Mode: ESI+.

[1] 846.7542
81.0688/834 C6H9+
109.1011/621 C8H13+
215.1764/645
235.2044/557 C16H27O+
245.2231/923
313.2738/656 C19H37O3+
368.4079/619
521.4523/754 C33H61O4+
547.4686/3850 C35H63O4+
549.4863/10000 C35H65O4+
550.4943/1814
573.4827/3721 C37H65O4+
574.4871/3003
575.5018/4158 C37H67O4+
576.5027/1191
601.5174/2576 C39H69O4+
602.5150/570 C38H68NO4+
846.7535/5054 C53H100NO6+ precursor
What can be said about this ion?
Level 3: TG 50:3 | C53H96O6 | [M+NH4]+. Sum composition; the individual chains are not resolved.

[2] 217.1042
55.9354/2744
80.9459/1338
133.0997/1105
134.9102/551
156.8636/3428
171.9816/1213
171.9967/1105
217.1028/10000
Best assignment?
No confident match or formula.

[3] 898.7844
93.0694/1219 C7H9+
123.1124/493
189.1634/616 C14H21+
245.2227/568
263.2350/1140 C18H31O+
265.2541/744
501.4220/786
599.5051/6084 C39H67O4+
600.4973/1851 C38H66NO4+
601.5173/10000 C39H69O4+
602.5195/1131
603.5330/638 C39H71O4+
626.7807/411
683.5549/552 C44H75O5+
691.7953/741
881.7498/3337
882.7558/1475
898.7881/7007 C57H104NO6+ precursor
Which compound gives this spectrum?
triacylglycerol; TG 54:5; C57H100O6; [M+NH4]+.

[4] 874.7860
55.0554/1169
165.1271/792 C11H17O+
177.1545/529
226.9502/1329
313.2560/786
575.4998/7676 C37H67O4+
576.5082/4165 C37H68O4+•
577.5182/8760 C37H69O4+
578.5200/1678
591.5360/631 C38H71O4+
601.5167/7920 C39H69O4+
602.5222/1199
602.8265/593
603.5250/775
604.5339/1039
857.7534/631 C55H101O6+ (NH3 lost)
858.7505/708 C54H100NO6+ (CH4 lost)
874.7833/10000 C55H104NO6+ precursor
Identity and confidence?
[M+NH4]+ of TG 52:3, C55H100O6 (rule-based lipid annotation). Sum composition; the individual chains are not resolved.

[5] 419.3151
57.0700/6045 C4H9+
64.9762/801
71.0854/5396 C5H11+
85.1021/3013
121.0622/502
135.0805/462
149.0230/10000 C8H5O3+
150.0266/638
213.0512/729
269.2101/774
281.0743/707
298.7981/595
350.9914/705
373.3092/477
Identity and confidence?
[M+H]+, C26H42O4, CC(C)CCCCCCOC(=O)c1ccccc1C(=O)OCCCCCCC(C)C, Diisononyl phthalate [level 2] The isomer Maxacalcitol (C=C1C(=CC=C2CCCC3(C)C2CCC3C(C)OCCC(C)(C)O)CC(O)CC1O) fits about as well. Compound class: Benzenoids > Benzene and substituted derivatives.

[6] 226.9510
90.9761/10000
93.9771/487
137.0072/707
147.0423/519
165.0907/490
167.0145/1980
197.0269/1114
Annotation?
No annotation.

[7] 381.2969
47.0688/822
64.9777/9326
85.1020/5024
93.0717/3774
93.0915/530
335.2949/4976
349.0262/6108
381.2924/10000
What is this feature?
Unassigned.

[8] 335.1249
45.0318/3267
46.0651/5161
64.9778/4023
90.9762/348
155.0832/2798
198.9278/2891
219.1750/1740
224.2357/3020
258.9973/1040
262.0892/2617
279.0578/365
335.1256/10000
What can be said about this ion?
No annotation.

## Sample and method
Sample origin: Homo sapiens
Instrument: 6545 Q-TOF LC/MS
Dataset: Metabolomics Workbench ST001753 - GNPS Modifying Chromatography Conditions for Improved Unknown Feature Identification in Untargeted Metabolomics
Tags: GNPS
Accession: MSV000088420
